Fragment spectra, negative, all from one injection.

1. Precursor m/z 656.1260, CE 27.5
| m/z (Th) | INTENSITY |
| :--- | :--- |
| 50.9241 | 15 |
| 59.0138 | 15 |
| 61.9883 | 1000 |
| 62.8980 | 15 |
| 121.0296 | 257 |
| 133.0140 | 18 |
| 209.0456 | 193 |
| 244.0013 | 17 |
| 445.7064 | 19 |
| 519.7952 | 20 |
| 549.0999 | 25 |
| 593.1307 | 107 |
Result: Level 4: C30H26NO16-.
Peak assignments: 121.0296: C7H5O2-; 209.0456: C10H9O5-

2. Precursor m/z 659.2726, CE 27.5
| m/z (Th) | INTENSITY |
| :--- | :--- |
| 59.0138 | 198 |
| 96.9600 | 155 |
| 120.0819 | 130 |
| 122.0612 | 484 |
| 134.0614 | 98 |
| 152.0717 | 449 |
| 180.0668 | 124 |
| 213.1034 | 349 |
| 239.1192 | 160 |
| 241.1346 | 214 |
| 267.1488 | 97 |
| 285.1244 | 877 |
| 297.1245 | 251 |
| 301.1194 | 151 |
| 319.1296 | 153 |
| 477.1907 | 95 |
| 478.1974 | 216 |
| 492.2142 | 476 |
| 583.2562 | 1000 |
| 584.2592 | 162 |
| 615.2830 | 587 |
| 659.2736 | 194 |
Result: Ion C35H39N4O9-, likely [M-H]- of C35H40N4O9; structure open. Class: Tetrapyrroles and derivatives.
Peak assignments: 59.0138: C2H3O2-; 120.0819: C8H10N-; 122.0612: C7H8NO-; 134.0614: C8H8NO-; 152.0717: C8H10NO2-; 180.0668: C9H10NO3-; 213.1034: C13H13N2O-; 239.1192: C15H15N2O-; 241.1346: C15H17N2O-; 285.1244: C16H17N2O3-; 297.1245: C17H17N2O3-; 301.1194: C16H17N2O4-; 478.1974: C23H30N2O9-•; 492.2142: C27H30N3O6-; 583.2562: C33H35N4O6-; 615.2830: C34H39N4O7-; 659.2736: precursor

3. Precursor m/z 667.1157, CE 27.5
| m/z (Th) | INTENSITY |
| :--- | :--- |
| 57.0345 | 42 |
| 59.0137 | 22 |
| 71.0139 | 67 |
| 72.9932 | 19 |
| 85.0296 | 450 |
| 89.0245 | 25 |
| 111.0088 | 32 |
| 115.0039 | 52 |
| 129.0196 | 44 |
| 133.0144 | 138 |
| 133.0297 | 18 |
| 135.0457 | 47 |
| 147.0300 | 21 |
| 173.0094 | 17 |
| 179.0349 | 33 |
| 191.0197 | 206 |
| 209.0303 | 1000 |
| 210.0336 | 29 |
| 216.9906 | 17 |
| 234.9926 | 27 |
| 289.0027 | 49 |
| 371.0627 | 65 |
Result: Ion C28H27O19-, likely [M-H]- of C28H28O19; structure open. Class: Organooxygen compounds.
Peak assignments: 57.0345: C3H5O-; 71.0139: C3H3O2-; 85.0296: C4H5O2-; 115.0039: C4H3O4-; 129.0196: C5H5O4-; 133.0144: C4H5O5-; 135.0457: C8H7O2-; 191.0197: C6H7O7-; 209.0303: C6H9O8-; 371.0627: C15H15O11-

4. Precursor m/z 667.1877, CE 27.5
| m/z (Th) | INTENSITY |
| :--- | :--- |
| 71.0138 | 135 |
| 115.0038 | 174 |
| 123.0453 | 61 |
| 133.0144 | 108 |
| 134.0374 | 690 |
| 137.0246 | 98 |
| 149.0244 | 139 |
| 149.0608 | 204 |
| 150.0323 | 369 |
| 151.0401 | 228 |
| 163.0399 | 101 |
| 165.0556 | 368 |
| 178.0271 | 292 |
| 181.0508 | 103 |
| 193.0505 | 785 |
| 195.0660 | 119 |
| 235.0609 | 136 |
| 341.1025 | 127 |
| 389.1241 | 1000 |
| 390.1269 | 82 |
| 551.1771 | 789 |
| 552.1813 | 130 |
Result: Ion C30H35O17-, likely [M-H]- of C30H36O17; structure open. Class: Lignan glycosides.
Peak assignments: 71.0138: C3H3O2-; 115.0038: C4H3O4-; 123.0453: C7H7O2-; 133.0144: C4H5O5-; 134.0374: C8H6O2-•; 137.0246: C7H5O3-; 149.0244: C8H5O3-; 149.0608: C9H9O2-; 150.0323: C8H6O3-•; 151.0401: C8H7O3-; 163.0399: C9H7O3-; 165.0556: C9H9O3-; 178.0271: C9H6O4-•; 181.0508: C9H9O4-; 193.0505: C10H9O4-; 195.0660: C10H11O4-; 235.0609: C12H11O5-; 389.1241: C20H21O8-; 551.1771: C26H31O13-

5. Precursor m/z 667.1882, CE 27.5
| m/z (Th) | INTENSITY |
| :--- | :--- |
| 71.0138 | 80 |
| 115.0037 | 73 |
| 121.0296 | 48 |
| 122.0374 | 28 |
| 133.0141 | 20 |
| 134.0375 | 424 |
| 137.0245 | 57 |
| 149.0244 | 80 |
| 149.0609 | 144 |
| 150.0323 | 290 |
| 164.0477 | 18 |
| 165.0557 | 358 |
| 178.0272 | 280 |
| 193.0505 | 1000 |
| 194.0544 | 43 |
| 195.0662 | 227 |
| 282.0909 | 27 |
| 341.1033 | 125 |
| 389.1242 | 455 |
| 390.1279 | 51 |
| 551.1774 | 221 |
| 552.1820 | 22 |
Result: Ion C30H35O17-, likely [M-H]- of C30H36O17; structure open. Class: Lignan glycosides.
Peak assignments: 71.0138: C3H3O2-; 115.0037: C4H3O4-; 121.0296: C7H5O2-; 134.0375: C8H6O2-•; 137.0245: C7H5O3-; 149.0244: C8H5O3-; 149.0609: C9H9O2-; 150.0323: C8H6O3-•; 165.0557: C9H9O3-; 178.0272: C9H6O4-•; 193.0505: C10H9O4-; 195.0662: C10H11O4-; 341.1033: C19H17O6-; 389.1242: C20H21O8-; 551.1774: C26H31O13-

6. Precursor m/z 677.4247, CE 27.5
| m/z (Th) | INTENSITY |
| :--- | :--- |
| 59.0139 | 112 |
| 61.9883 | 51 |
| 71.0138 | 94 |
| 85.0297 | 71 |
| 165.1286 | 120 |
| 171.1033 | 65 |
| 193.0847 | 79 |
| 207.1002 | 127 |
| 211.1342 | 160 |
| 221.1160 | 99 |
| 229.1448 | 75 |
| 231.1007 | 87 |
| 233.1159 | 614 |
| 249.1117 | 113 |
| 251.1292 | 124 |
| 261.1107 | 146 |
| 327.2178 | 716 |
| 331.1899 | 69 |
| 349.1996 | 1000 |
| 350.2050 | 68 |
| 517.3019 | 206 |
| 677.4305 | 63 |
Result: Formula only (level 4): ion C36H62NaO10-; adduct uncertain.
Peak assignments: 59.0139: C2H3O2-; 71.0138: C3H3O2-; 85.0297: C4H5O2-; 165.1286: C11H17O-; 171.1033: C9H15O3-; 193.0847: C9H14NaO3-; 207.1002: C10H16NaO3-; 211.1342: C12H19O3-; 221.1160: C11H18NaO3-; 229.1448: C12H21O4-; 231.1007: C12H16NaO3-; 233.1159: C12H18NaO3-; 249.1117: C12H18NaO4-; 251.1292: C14H19O4-; 261.1107: C13H18NaO4-; 327.2178: C18H31O5-; 331.1899: C18H28NaO4-; 349.1996: C18H30NaO5-; 677.4305: precursor

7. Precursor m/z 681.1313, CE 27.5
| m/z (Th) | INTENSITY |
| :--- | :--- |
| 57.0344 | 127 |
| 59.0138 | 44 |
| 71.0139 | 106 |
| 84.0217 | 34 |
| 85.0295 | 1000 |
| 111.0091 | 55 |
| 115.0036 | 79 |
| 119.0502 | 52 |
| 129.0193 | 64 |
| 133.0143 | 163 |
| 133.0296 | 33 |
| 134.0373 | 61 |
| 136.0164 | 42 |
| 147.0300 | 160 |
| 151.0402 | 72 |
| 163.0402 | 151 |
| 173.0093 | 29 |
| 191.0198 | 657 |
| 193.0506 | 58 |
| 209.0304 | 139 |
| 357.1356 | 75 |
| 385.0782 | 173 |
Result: Ion C29H29O19-, likely [M-H]- of C29H30O19; structure open.
Peak assignments: 57.0344: C3H5O-; 59.0138: C2H3O2-; 71.0139: C3H3O2-; 85.0295: C4H5O2-; 111.0091: C5H3O3-; 115.0036: C4H3O4-; 119.0502: C8H7O-; 129.0193: C5H5O4-; 133.0143: C4H5O5-; 147.0300: C5H7O5-; 151.0402: C8H7O3-; 163.0402: C9H7O3-; 191.0198: C6H7O7-; 193.0506: C10H9O4-; 209.0304: C6H9O8-; 357.1356: C20H21O6-; 385.0782: C16H17O11-

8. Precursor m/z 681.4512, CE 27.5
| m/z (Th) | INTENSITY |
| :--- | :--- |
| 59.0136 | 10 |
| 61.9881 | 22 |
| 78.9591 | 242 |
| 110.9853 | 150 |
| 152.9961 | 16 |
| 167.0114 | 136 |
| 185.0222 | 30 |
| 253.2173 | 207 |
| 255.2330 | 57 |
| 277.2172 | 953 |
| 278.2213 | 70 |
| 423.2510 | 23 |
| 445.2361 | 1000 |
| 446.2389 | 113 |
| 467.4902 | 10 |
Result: Tentative: *OCC(COP(=O)(O)OC)O* with * = 2 chains, 34:4 in total (C38H67O8P, [M-H]-).
Peak assignments: 167.0114: C4H8O5P-; 253.2173: C16H29O2-; 277.2172: C18H29O2-; 445.2361: C22H38O7P-

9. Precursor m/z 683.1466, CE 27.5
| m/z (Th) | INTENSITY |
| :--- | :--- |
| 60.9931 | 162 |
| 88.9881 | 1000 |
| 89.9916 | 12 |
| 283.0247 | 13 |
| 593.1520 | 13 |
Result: Tentative composition C29H31O19-.
Peak assignments: 60.9931: CHO3-; 88.9881: C2HO4-

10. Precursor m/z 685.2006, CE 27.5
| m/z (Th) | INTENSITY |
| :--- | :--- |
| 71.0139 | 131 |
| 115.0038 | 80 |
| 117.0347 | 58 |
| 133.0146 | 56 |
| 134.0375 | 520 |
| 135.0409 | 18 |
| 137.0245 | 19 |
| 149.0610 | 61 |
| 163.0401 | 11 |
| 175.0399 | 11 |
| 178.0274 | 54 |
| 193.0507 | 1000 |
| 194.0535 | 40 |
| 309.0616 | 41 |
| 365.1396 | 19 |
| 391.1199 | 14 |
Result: The ion is C30H37O18-.
Peak assignments: 71.0139: C3H3O2-; 115.0038: C4H3O4-; 117.0347: C8H5O-; 133.0146: C4H5O5-; 134.0375: C8H6O2-•; 149.0610: C9H9O2-; 193.0507: C10H9O4-; 309.0616: C14H13O8-

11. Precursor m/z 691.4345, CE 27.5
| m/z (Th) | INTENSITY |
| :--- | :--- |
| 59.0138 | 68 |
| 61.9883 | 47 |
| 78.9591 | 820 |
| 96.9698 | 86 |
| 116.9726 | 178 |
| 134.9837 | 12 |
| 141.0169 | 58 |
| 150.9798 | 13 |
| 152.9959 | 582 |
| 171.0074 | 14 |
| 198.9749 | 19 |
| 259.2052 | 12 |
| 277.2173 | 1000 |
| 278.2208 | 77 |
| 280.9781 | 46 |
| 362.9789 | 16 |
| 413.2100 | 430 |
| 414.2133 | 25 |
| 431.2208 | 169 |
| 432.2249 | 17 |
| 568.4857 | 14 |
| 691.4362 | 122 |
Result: [M-H]- of PA 18:3_18:3, C39H65O8P (rule-based lipid annotation).
Peak assignments: 59.0138: C2H3O2-; 78.9591: O3P-; 96.9698: H2O4P-; 152.9959: C3H6O5P-; 277.2173: C18H29O2-; 413.2100: C21H34O6P-; 431.2208: C21H36O7P-; 691.4362: precursor

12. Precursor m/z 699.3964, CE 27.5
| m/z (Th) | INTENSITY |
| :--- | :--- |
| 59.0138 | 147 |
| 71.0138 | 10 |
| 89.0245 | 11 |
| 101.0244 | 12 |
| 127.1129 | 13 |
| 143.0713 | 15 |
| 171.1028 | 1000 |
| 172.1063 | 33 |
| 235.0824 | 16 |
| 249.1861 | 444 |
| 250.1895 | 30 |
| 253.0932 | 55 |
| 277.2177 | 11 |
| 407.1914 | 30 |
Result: The ion is best explained as C36H59O13-.
Peak assignments: 59.0138: C2H3O2-; 171.1028: C9H15O3-; 249.1861: C16H25O2-; 253.0932: C9H17O8-

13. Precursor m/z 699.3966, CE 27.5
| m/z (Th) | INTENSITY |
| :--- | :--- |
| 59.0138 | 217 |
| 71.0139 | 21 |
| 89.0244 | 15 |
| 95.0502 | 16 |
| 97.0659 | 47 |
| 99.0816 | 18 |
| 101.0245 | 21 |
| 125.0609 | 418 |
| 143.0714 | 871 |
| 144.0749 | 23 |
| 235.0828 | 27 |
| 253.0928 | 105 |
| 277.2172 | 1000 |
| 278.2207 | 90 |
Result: Precursor ion composition C36H59O13-; no structure assigned.
Peak assignments: 59.0138: C2H3O2-; 97.0659: C6H9O-; 125.0609: C7H9O2-; 143.0714: C7H11O3-; 253.0928: C9H17O8-; 277.2172: C18H29O2-

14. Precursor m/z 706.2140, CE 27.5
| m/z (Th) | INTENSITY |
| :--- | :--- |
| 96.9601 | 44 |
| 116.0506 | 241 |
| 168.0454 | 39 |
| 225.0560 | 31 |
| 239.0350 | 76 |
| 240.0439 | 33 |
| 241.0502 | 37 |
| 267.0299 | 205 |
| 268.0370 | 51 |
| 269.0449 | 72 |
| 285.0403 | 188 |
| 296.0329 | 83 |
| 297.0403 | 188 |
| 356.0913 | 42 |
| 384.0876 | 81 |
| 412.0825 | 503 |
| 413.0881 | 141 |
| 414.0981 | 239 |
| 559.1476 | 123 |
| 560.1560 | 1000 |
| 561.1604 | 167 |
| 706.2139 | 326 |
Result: Ion C36H36NO14-, likely [M-H]- of C36H37NO14; structure open.
Peak assignments: 116.0506: C8H6N-; 285.0403: C15H9O6-; 297.0403: C16H9O6-; 384.0876: C23H14NO5-; 412.0825: C24H14NO6-; 559.1476: C27H27O13-; 560.1560: C30H26NO10-; 706.2139: precursor

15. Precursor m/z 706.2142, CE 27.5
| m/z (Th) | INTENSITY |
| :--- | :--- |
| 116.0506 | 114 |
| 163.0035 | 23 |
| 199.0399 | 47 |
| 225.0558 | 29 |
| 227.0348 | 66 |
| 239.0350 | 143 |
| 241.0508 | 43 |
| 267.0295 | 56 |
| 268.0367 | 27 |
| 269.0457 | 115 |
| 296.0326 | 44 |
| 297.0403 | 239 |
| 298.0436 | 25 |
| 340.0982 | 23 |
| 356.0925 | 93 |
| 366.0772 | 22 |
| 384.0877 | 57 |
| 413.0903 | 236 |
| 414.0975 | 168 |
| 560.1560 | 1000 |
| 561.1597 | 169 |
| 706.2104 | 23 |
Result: Ion C36H36NO14-, likely [M-H]- of C36H37NO14; structure open.
Peak assignments: 116.0506: C8H6N-; 199.0399: C12H7O3-; 227.0348: C13H7O4-; 241.0508: C14H9O4-; 269.0457: C15H9O5-; 297.0403: C16H9O6-; 384.0877: C23H14NO5-; 414.0975: C21H18O9-•; 560.1560: C30H26NO10-; 706.2104: precursor

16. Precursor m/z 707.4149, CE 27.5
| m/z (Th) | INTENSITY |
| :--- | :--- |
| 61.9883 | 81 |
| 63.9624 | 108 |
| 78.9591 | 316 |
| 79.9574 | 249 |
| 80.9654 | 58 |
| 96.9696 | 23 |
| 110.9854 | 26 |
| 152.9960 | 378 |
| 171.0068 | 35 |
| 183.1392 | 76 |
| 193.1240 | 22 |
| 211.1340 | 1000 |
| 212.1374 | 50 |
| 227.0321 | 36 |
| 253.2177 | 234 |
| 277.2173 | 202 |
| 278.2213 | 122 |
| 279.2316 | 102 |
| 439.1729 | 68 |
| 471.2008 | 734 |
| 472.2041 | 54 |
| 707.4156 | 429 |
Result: Ion C35H64O12P-, likely [M-H]- of C35H65O12P; structure open. Class: Glycerophospholipids.
Peak assignments: 78.9591: O3P-; 152.9960: C3H6O5P-; 183.1392: C11H19O2-; 211.1340: C12H19O3-; 253.2177: C16H29O2-; 277.2173: C18H29O2-; 471.2008: C19H36O11P-; 707.4156: precursor

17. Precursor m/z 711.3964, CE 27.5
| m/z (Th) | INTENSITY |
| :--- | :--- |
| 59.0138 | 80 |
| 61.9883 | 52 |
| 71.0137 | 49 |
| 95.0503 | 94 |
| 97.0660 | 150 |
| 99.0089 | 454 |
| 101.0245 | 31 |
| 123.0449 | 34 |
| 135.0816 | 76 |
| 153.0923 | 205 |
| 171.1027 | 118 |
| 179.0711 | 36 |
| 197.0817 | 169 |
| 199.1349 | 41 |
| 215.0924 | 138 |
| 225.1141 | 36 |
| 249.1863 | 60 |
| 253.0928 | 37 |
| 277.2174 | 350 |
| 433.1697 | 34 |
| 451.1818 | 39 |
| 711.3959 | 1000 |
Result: The ion is C37H59O13-.
Peak assignments: 59.0138: C2H3O2-; 71.0137: C3H3O2-; 95.0503: C6H7O-; 97.0660: C6H9O-; 99.0089: C4H3O3-; 101.0245: C4H5O3-; 123.0449: C7H7O2-; 135.0816: C9H11O-; 153.0923: C9H13O2-; 171.1027: C9H15O3-; 179.0711: C10H11O3-; 197.0817: C10H13O4-; 199.1349: C11H19O3-; 215.0924: C10H15O5-; 225.1141: C12H17O4-; 249.1863: C16H25O2-; 253.0928: C9H17O8-; 277.2174: C18H29O2-; 711.3959: precursor

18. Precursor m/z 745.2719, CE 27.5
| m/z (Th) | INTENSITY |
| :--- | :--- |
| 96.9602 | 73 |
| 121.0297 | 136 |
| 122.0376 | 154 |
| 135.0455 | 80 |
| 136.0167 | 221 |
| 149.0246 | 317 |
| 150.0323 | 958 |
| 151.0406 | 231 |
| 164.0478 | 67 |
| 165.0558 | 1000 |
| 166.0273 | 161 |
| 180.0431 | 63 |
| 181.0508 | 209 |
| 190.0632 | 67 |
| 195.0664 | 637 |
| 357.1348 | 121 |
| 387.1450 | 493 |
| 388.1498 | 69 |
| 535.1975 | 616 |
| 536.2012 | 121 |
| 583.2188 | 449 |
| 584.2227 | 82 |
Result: Ion C37H45O16-, likely [M-H]- of C37H46O16; structure open. Class: Lignan glycosides.
Peak assignments: 121.0297: C7H5O2-; 122.0376: C7H6O2-•; 135.0455: C8H7O2-; 136.0167: C7H4O3-•; 149.0246: C8H5O3-; 150.0323: C8H6O3-•; 151.0406: C8H7O3-; 165.0558: C9H9O3-; 166.0273: C8H6O4-•; 181.0508: C9H9O4-; 195.0664: C10H11O4-; 357.1348: C20H21O6-; 387.1450: C21H23O7-; 535.1975: C30H31O9-; 583.2188: C31H35O11-

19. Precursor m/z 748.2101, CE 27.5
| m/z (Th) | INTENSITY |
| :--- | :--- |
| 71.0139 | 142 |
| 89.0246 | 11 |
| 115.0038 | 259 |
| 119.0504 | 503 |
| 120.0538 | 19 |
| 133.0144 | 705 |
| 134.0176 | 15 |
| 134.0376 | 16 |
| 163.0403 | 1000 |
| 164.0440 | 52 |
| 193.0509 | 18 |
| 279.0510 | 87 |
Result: Formula only (level 4): C34H39NO18, [M-H]-.
Peak assignments: 71.0139: C3H3O2-; 115.0038: C4H3O4-; 119.0504: C8H7O-; 133.0144: C4H5O5-; 163.0403: C9H7O3-; 279.0510: C13H11O7-

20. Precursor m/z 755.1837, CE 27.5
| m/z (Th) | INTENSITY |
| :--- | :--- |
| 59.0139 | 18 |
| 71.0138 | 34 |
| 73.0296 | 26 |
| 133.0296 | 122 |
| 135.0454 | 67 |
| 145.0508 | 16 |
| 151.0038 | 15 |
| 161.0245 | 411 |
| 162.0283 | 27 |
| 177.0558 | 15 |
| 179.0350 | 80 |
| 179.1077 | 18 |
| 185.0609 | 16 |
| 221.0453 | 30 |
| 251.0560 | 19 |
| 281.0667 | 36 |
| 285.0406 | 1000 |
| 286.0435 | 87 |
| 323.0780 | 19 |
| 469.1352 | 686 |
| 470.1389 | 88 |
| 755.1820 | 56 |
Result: The ion is C36H35O18-. Class: Flavonoids.
Peak assignments: 133.0296: C8H5O2-; 135.0454: C8H7O2-; 161.0245: C9H5O3-; 179.0350: C9H7O4-; 285.0406: C15H9O6-; 469.1352: C21H25O12-; 755.1820: precursor

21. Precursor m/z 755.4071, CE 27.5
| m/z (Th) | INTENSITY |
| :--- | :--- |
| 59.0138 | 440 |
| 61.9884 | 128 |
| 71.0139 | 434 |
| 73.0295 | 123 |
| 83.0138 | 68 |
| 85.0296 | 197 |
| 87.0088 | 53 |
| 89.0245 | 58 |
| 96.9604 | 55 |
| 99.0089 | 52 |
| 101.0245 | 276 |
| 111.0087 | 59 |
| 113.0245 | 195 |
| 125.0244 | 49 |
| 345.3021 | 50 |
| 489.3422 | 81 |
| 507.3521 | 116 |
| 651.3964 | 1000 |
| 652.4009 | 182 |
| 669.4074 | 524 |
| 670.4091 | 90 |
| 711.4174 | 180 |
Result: The ion is C35H63O17-.
Peak assignments: 59.0138: C2H3O2-; 71.0139: C3H3O2-; 73.0295: C3H5O2-; 83.0138: C4H3O2-; 85.0296: C4H5O2-; 87.0088: C3H3O3-; 89.0245: C3H5O3-; 99.0089: C4H3O3-; 101.0245: C4H5O3-; 111.0087: C5H3O3-; 113.0245: C5H5O3-; 125.0244: C6H5O3-; 345.3021: C20H41O4-; 651.3964: C32H59O13-; 669.4074: C32H61O14-; 711.4174: C34H63O15-

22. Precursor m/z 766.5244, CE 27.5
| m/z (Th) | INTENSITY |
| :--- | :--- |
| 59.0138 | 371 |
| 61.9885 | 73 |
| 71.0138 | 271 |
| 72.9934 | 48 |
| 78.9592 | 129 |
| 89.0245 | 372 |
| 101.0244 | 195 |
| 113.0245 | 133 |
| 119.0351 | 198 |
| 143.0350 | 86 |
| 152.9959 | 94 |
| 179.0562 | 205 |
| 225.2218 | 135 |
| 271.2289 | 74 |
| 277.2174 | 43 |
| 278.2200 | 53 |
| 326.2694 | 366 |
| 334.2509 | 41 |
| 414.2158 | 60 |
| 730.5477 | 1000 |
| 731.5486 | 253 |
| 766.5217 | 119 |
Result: Ion C40H77ClNO10-, likely [M+Cl]- of C40H77NO10; structure open.
Peak assignments: 59.0138: C2H3O2-; 71.0138: C3H3O2-; 72.9934: C2HO3-; 78.9592: CClO2-; 89.0245: C3H5O3-; 101.0244: C4H5O3-; 113.0245: C5H5O3-; 119.0351: C4H7O4-; 143.0350: C6H7O4-; 152.9959: C4H6ClO4-; 179.0562: C6H11O6-; 271.2289: C16H31O3-; 277.2174: C18H29O2-; 730.5477: C40H76NO10-; 766.5217: precursor

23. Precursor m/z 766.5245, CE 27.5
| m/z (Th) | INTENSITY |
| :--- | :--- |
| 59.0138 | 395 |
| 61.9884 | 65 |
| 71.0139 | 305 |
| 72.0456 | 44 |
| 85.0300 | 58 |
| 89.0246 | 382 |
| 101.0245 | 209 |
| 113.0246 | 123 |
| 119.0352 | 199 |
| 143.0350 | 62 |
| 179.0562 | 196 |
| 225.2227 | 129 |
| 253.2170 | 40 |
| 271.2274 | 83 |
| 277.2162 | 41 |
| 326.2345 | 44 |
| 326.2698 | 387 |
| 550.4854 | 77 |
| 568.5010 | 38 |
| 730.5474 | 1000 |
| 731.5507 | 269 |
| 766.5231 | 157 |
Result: Ion C40H77ClNO10-, likely [M+Cl]- of C40H77NO10; structure open.
Peak assignments: 59.0138: C2H3O2-; 71.0139: C3H3O2-; 72.0456: C3H6NO-; 85.0300: C4H5O2-; 89.0246: C3H5O3-; 101.0245: C4H5O3-; 113.0246: C5H5O3-; 119.0352: C4H7O4-; 143.0350: C6H7O4-; 179.0562: C6H11O6-; 225.2227: C15H29O-; 253.2170: C16H29O2-; 326.2345: C18H32NO4-; 550.4854: C34H64NO4-; 730.5474: C40H76NO10-; 766.5231: precursor

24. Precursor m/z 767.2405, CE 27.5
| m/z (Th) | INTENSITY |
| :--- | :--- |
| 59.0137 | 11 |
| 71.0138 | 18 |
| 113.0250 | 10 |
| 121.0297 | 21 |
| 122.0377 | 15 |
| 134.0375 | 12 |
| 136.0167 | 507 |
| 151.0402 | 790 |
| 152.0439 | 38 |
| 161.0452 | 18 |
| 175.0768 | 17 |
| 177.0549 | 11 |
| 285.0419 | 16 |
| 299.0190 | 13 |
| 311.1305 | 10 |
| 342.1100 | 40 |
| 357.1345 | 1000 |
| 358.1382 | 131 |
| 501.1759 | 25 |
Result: Ion C35H43O19-, likely [M-H]- of C35H44O19; structure open. Class: Lignan glycosides.
Peak assignments: 136.0167: C7H4O3-•; 151.0402: C8H7O3-; 357.1345: C20H21O6-

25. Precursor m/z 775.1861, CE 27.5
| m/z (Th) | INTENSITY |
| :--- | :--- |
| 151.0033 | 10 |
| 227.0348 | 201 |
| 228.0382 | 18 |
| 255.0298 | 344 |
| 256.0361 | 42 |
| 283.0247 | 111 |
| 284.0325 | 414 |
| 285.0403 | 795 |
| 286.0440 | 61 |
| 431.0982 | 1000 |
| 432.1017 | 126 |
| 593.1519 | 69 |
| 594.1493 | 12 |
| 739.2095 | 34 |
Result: [M+Cl]- of C33H40O19: Kaempferol-3-O-robinoside-7-O-rhamnoside, CC1OC(OCC2OC(Oc3c(-c4ccc(O)cc4)oc4cc(OC5OC(C)C(O)C(O)C5O)cc(O)c4c3=O)C(O)C(O)C2O)C(O)C(O)C1O, or an isomer much like it. Class: Flavonoids.
Peak assignments: 227.0348: C13H7O4-; 284.0325: C15H8O6-•; 285.0403: C15H9O6-
Candidates for C33H40O19 [M+Cl]-, with the chance of each: CC1OC(Oc2cc(O)c3c(=O)c(OC4OC(C)C(OC5OC(CO)C(O)C(O)C5O)C(O)C4O)c(-c4ccc(O)cc4)oc3c2)C(O)C(O)C1O, p=10%; Kaempferol-3-O-robinoside-7-O-rhamnoside, CC1OC(OCC2OC(Oc3c(-c4ccc(O)cc4)oc4cc(OC5OC(C)C(O)C(O)C5O)cc(O)c4c3=O)C(O)C(O)C2O)C(O)C(O)C1O, p=8%; something else, p=82%

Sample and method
Source given for the study: Raphanus sativus
Instrument: Q Exactive
Study: Reference metabolome of Raphanus sativus, several tissues, redundant spectra removed
